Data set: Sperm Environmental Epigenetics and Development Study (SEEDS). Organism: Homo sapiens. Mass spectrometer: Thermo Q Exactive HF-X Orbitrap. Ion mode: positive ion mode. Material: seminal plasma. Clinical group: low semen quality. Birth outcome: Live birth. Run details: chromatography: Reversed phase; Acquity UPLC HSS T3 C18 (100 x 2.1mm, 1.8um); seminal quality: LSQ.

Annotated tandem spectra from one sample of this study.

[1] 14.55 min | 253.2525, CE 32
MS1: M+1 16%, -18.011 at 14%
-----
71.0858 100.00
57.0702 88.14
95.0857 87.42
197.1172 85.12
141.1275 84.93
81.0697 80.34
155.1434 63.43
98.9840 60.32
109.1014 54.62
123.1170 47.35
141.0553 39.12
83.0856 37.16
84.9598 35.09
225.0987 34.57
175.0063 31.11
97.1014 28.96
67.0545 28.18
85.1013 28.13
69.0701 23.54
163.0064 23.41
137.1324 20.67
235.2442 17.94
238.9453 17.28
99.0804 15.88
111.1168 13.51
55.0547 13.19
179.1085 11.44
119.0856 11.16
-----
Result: The ion is C17H33O+. Estimated probability 0.99.
Peak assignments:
m/z 55.0547 C4H7+ (loss of C13H26O)
m/z 57.0702 C4H9+ (loss of C13H24O)
m/z 67.0545 C5H7+ (loss of C12H26O)
m/z 69.0701 C5H9+ (loss of C12H24O)
m/z 71.0858 C5H11+ (loss of C12H22O)
m/z 81.0697 C6H9+ (loss of C11H24O)
m/z 83.0856 C6H11+ (loss of C11H22O)
m/z 85.1013 C6H13+ (loss of C11H20O)
m/z 95.0857 C7H11+ (loss of C10H22O)
m/z 97.1014 C7H13+ (loss of C10H20O)
m/z 99.0804 C6H11O+ (loss of C11H22)
m/z 109.1014 C8H13+ (loss of C9H20O)
m/z 111.1168 C8H15+ (loss of C9H18O)
m/z 123.1170 C9H15+ (loss of C8H18O)
m/z 137.1324 C10H17+ (loss of C7H16O)
m/z 141.1275 C9H17O+ (loss of C8H16)
m/z 155.1434 C10H19O+ (loss of C7H14)

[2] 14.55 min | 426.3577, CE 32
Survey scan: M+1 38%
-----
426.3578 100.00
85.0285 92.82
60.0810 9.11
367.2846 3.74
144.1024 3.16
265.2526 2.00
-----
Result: The ion is C25H48NO4+. Likely class: Fatty Acyls. Estimated probability 1.00.
Peak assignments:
m/z 60.0810 C3H10N+
m/z 85.0285 C4H5O2+
m/z 367.2846 C22H39O4+ (loss of C3H9N)
m/z 426.3578 precursor

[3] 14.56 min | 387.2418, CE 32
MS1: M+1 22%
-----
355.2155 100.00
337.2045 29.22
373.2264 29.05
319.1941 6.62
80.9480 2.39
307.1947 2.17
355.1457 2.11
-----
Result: No annotation.

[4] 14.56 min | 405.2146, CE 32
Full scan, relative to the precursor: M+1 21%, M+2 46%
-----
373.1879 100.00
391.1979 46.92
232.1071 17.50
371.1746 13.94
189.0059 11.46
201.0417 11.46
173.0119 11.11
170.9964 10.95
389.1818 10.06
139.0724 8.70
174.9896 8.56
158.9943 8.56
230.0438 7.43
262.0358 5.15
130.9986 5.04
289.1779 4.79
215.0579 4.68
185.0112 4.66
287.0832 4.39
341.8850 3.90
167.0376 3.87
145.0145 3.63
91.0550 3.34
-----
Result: Not annotated.

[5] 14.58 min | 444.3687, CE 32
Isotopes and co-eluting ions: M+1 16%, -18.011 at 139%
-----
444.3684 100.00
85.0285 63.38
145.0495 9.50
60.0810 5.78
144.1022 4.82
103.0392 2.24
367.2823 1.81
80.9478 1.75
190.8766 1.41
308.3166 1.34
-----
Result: [M+H]+ of CAR 18:0;O, C25H49NO5 (rule-based lipid annotation).
Peak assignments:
m/z 60.0810 C3H10N+
m/z 85.0285 C4H5O2+
m/z 144.1022 C7H14NO2+
m/z 145.0495 C6H9O4+
m/z 444.3684 precursor

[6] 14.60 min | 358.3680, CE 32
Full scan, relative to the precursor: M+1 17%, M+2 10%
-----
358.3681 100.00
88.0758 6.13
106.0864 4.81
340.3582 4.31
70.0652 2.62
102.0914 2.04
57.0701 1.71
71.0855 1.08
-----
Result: The ion is C22H48NO2+. Estimated probability 1.00.
Peak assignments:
m/z 57.0701 C4H9+
m/z 71.0855 C5H11+
m/z 340.3582 C22H46NO+ (loss of H2O)
m/z 358.3681 precursor

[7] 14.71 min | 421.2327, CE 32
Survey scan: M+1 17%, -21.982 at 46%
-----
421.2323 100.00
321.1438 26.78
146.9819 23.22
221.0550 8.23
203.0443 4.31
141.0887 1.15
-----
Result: Likely formula C18H39O7P ([M+Na]+, ion C18H39NaO7P+). Estimated probability 1.00.
Peak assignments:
m/z 141.0887 C6H14NaO2+
m/z 146.9819 C2H5NaO4P+
m/z 203.0443 C6H13NaO4P+
m/z 221.0550 C6H15NaO5P+
m/z 321.1438 C12H27NaO6P+ (loss of C6H12O)
m/z 421.2323 precursor
Possible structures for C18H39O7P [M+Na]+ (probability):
Tri(butoxyethyl)phosphate, CCCCOCCOP(=O)(OCCOCCCC)OCCOCCCC 0.17
not listed 0.83

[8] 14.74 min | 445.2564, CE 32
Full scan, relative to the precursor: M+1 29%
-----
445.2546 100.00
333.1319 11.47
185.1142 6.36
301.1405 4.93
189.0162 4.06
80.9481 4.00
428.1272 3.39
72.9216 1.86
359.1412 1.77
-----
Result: Likely formula C24H38O6 ([M+Na]+, ion C24H38NaO6+). Estimated probability 0.96.
Peak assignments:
m/z 185.1142 C8H18NaO3+
m/z 189.0162 C8H6NaO4+
m/z 301.1405 C16H22NaO4+ (loss of C8H16O2)
m/z 333.1319 C16H22NaO6+ (loss of C8H16)
m/z 445.2546 precursor

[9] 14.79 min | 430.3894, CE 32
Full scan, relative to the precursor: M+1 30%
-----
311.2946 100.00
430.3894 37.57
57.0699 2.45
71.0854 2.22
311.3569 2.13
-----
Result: The ion is C25H52NO4+. Likely class: Fatty Acyls. Estimated probability 0.93.
Peak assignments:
m/z 311.2946 C20H39O2+ (loss of C5H13NO2)
m/z 430.3894 precursor

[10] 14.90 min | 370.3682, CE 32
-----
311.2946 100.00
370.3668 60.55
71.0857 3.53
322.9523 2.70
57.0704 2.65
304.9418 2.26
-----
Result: Likely formula C23H48NO2 ([M]+, ion C23H48NO2+). Likely class: Organonitrogen compounds. Estimated probability 0.98.
Peak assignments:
m/z 311.2946 C20H39O2+ (loss of C3H9N)
m/z 370.3668 precursor
Possible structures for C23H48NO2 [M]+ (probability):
Choline stearate, CCCCCCCCCCCCCCCCCC(=O)OCC[N+](C)(C)C 0.63
not listed 0.37

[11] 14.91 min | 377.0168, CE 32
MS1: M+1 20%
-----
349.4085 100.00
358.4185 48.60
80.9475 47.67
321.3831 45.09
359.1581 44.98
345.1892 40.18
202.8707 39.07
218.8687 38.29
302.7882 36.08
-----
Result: Unknown.

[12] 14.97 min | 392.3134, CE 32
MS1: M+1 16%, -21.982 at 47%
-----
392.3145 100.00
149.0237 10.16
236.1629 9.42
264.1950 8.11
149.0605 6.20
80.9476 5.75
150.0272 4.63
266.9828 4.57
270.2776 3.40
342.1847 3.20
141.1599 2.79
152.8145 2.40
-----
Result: Unknown.

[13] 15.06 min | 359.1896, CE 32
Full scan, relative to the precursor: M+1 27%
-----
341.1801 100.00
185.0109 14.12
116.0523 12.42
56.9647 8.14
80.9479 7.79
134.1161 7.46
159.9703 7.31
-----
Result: Unknown.

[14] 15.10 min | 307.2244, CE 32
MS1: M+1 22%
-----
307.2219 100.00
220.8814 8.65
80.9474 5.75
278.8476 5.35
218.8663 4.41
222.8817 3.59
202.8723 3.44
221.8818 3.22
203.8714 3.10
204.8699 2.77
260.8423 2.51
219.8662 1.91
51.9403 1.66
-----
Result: Unknown.

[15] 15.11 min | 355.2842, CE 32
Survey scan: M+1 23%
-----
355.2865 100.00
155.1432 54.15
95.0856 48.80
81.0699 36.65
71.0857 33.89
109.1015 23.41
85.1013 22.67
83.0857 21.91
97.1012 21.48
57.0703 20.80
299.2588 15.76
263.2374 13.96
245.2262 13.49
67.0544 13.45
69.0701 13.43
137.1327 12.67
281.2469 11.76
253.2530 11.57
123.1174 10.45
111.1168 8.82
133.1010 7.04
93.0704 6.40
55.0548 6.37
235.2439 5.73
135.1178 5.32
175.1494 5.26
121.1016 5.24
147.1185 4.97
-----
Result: The ion is C21H39O4+. Estimated probability 1.00.
Peak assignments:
m/z 55.0548 C4H7+
m/z 57.0703 C4H9+
m/z 67.0544 C5H7+
m/z 69.0701 C5H9+
m/z 71.0857 C5H11+
m/z 81.0699 C6H9+
m/z 83.0857 C6H11+
m/z 85.1013 C6H13+
m/z 93.0704 C7H9+
m/z 95.0856 C7H11+
m/z 97.1012 C7H13+
m/z 109.1015 C8H13+
m/z 111.1168 C8H15+
m/z 121.1016 C9H13+
m/z 123.1174 C9H15+
m/z 133.1010 C10H13+
m/z 135.1178 C10H15+
m/z 137.1327 C10H17+
m/z 155.1432 C10H19O+
m/z 245.2262 C18H29+ (loss of C3H10O4)
m/z 253.2530 C17H33O+ (loss of C4H6O3)
m/z 263.2374 C18H31O+ (loss of C3H8O3)
m/z 281.2469 C18H33O2+ (loss of C3H6O2)
m/z 299.2588 C18H35O3+ (loss of C3H4O)
m/z 355.2865 precursor

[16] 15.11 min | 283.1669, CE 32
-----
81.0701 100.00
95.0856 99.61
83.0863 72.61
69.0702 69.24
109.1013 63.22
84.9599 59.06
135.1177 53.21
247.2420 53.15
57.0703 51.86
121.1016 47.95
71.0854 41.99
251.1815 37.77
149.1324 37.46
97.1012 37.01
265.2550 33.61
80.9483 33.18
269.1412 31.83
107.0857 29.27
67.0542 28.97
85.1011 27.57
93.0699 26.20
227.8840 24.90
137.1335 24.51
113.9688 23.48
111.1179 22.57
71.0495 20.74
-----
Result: The ion is C17H24NaO2+. This ion alone may not settle the call. Estimated probability 0.98.
Peak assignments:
m/z 57.0703 C4H9+
m/z 67.0542 C5H7+
m/z 69.0702 C5H9+
m/z 71.0495 C4H7O+
m/z 71.0854 C5H11+
m/z 81.0701 C6H9+
m/z 83.0863 C6H11+
m/z 85.1011 C6H13+ (loss of C11H11NaO2)
m/z 93.0699 C7H9+ (loss of C10H15NaO2)
m/z 95.0856 C7H11+ (loss of C10H13NaO2)
m/z 97.1012 C7H13+ (loss of C10H11NaO2)
m/z 107.0857 C8H11+ (loss of C9H13NaO2)
m/z 109.1013 C8H13+ (loss of C9H11NaO2)
m/z 111.1179 C8H15+ (loss of C9H9NaO2)
m/z 121.1016 C9H13+ (loss of C8H11NaO2)
m/z 135.1177 C10H15+ (loss of C7H9NaO2)
m/z 137.1335 C10H17+ (loss of C7H7NaO2)
m/z 149.1324 C11H17+ (loss of C6H7NaO2)

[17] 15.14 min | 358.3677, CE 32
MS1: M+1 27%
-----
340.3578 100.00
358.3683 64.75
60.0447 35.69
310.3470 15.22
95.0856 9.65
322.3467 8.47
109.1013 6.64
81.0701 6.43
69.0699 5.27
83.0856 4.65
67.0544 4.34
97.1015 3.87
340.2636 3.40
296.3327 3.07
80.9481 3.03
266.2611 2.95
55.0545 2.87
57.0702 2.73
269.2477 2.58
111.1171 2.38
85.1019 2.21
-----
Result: Likely formula C22H47NO2 ([M+H]+, ion C22H48NO2+). Estimated probability 0.98.
Peak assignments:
m/z 60.0447 C2H6NO+
m/z 67.0544 C5H7+
m/z 69.0699 C5H9+
m/z 81.0701 C6H9+
m/z 83.0856 C6H11+
m/z 95.0856 C7H11+
m/z 109.1013 C8H13+
m/z 310.3470 C21H44N+ (loss of CH4O2)
m/z 322.3467 C22H44N+ (loss of 2 H2O)
m/z 340.3578 C22H46NO+ (loss of H2O)
m/z 358.3683 precursor

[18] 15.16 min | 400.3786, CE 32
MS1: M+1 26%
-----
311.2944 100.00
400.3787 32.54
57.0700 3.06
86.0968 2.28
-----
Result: Likely formula C24H50NO3 ([M]+, ion C24H50NO3+). Estimated probability 0.83.
Peak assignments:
m/z 311.2944 C20H39O2+ (loss of C4H11NO)
m/z 400.3787 precursor
Possible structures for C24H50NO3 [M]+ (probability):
2-hydroxyethyl-dimethyl-(2-octadecanoyloxyethyl)azanium, CCCCCCCCCCCCCCCCCC(=O)OCC[N+](C)(C)CCO 0.49
not listed 0.51

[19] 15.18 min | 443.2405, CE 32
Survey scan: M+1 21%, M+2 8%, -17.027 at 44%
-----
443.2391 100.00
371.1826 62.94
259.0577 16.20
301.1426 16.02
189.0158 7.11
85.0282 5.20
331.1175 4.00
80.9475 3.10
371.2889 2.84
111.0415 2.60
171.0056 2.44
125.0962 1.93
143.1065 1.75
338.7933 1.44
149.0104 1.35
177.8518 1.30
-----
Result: Likely formula C24H36O6 ([M+Na]+, ion C24H36NaO6+). Likely class: Benzene and substituted derivatives. Estimated probability 0.93.
Peak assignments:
m/z 85.0282 C4H5O2+
m/z 111.0415 C4H8NaO2+
m/z 189.0158 C8H6NaO4+
m/z 259.0577 C12H12NaO5+ (loss of C12H24O)
m/z 301.1426 C18H21O4+ (loss of C6H15NaO2)
m/z 371.1826 C20H28NaO5+ (loss of C4H8O)
m/z 443.2391 precursor

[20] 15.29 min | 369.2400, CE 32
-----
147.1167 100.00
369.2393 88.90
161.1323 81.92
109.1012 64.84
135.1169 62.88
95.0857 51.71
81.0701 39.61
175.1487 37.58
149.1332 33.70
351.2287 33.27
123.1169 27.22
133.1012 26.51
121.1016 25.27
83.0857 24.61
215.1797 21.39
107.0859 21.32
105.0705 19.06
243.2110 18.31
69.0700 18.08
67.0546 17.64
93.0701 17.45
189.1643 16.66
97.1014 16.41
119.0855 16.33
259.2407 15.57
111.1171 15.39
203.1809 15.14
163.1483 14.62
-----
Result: Likely formula C22H34O3 ([M+Na]+, ion C22H34NaO3+). Likely class: Steroids and steroid derivatives. Estimated probability 0.94.
Peak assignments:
m/z 67.0546 C5H7+
m/z 69.0700 C5H9+
m/z 81.0701 C6H9+
m/z 83.0857 C6H11+
m/z 93.0701 C7H9+
m/z 95.0857 C7H11+
m/z 97.1014 C7H13+
m/z 105.0705 C8H9+
m/z 107.0859 C8H11+
m/z 109.1012 C8H13+
m/z 111.1171 C8H15+
m/z 119.0855 C9H11+
m/z 121.1016 C9H13+
m/z 123.1169 C9H15+
m/z 133.1012 C10H13+
m/z 135.1169 C10H15+
m/z 147.1167 C11H15+
m/z 149.1332 C11H17+
m/z 161.1323 C12H17+
m/z 163.1483 C12H19+
m/z 175.1487 C13H19+ (loss of C9H15NaO3)
m/z 189.1643 C14H21+ (loss of C8H13NaO3)
m/z 215.1797 C16H23+ (loss of C6H11NaO3)
m/z 243.2110 C18H27+ (loss of C4H7NaO3)
m/z 351.2287 C22H32NaO2+ (loss of H2O)
m/z 369.2393 precursor
Possible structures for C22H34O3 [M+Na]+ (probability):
3Beta-Hydroxy-23,24-Bisnorchol-5-Enic Acid, CC(C(=O)O)C1CCC2C3CC=C4CC(O)CCC4(C)C3CCC12C 0.12
Androstanolone propionate, CCC(=O)OC1CCC2C3CCC4CC(=O)CCC4(C)C3CCC12C 0.07
COC(=O)CC1CCC2C3CC=C4CC(O)CCC4(C)C3CCC12C 0.05
not listed 0.76

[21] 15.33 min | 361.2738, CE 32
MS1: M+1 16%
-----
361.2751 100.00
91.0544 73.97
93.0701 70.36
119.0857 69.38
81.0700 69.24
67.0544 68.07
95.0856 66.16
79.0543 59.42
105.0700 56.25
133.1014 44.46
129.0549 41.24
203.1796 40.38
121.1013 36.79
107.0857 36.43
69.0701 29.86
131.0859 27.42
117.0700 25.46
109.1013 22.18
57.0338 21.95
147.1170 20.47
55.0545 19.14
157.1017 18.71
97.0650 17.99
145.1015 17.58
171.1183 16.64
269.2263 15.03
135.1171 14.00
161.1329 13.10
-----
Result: The ion is C23H37O3+. Estimated probability 1.00.
Peak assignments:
m/z 55.0545 C4H7+
m/z 57.0338 C3H5O+
m/z 67.0544 C5H7+
m/z 69.0701 C5H9+
m/z 79.0543 C6H7+
m/z 81.0700 C6H9+
m/z 91.0544 C7H7+
m/z 93.0701 C7H9+
m/z 95.0856 C7H11+
m/z 97.0650 C6H9O+
m/z 105.0700 C8H9+
m/z 107.0857 C8H11+
m/z 109.1013 C8H13+
m/z 117.0700 C9H9+
m/z 119.0857 C9H11+
m/z 121.1013 C9H13+
m/z 129.0549 C6H9O3+
m/z 131.0859 C10H11+
m/z 133.1014 C10H13+
m/z 135.1171 C10H15+
m/z 145.1015 C11H13+
m/z 147.1170 C11H15+
m/z 157.1017 C12H13+
m/z 161.1329 C12H17+
m/z 203.1796 C15H23+ (loss of C8H14O3)
m/z 269.2263 C20H29+ (loss of C3H8O3)
m/z 361.2751 precursor

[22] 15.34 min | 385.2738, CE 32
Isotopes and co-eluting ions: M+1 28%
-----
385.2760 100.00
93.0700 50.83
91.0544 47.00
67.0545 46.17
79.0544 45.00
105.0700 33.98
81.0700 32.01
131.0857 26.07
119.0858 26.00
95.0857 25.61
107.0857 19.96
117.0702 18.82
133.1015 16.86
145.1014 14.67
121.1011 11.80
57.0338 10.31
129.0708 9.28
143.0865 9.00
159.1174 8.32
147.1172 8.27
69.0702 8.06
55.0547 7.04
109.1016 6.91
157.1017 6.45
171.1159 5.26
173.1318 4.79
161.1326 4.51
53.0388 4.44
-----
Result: The ion is C25H37O3+. Estimated probability 0.99.
Peak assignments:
m/z 53.0388 C4H5+
m/z 55.0547 C4H7+
m/z 57.0338 C3H5O+
m/z 67.0545 C5H7+
m/z 69.0702 C5H9+
m/z 79.0544 C6H7+
m/z 81.0700 C6H9+
m/z 91.0544 C7H7+
m/z 93.0700 C7H9+
m/z 95.0857 C7H11+
m/z 105.0700 C8H9+
m/z 107.0857 C8H11+
m/z 109.1016 C8H13+
m/z 117.0702 C9H9+
m/z 119.0858 C9H11+
m/z 121.1011 C9H13+
m/z 129.0708 C10H9+
m/z 131.0857 C10H11+
m/z 133.1015 C10H13+
m/z 143.0865 C11H11+
m/z 145.1014 C11H13+
m/z 147.1172 C11H15+
m/z 157.1017 C12H13+
m/z 159.1174 C12H15+
m/z 161.1326 C12H17+
m/z 173.1318 C13H17+
m/z 385.2760 precursor
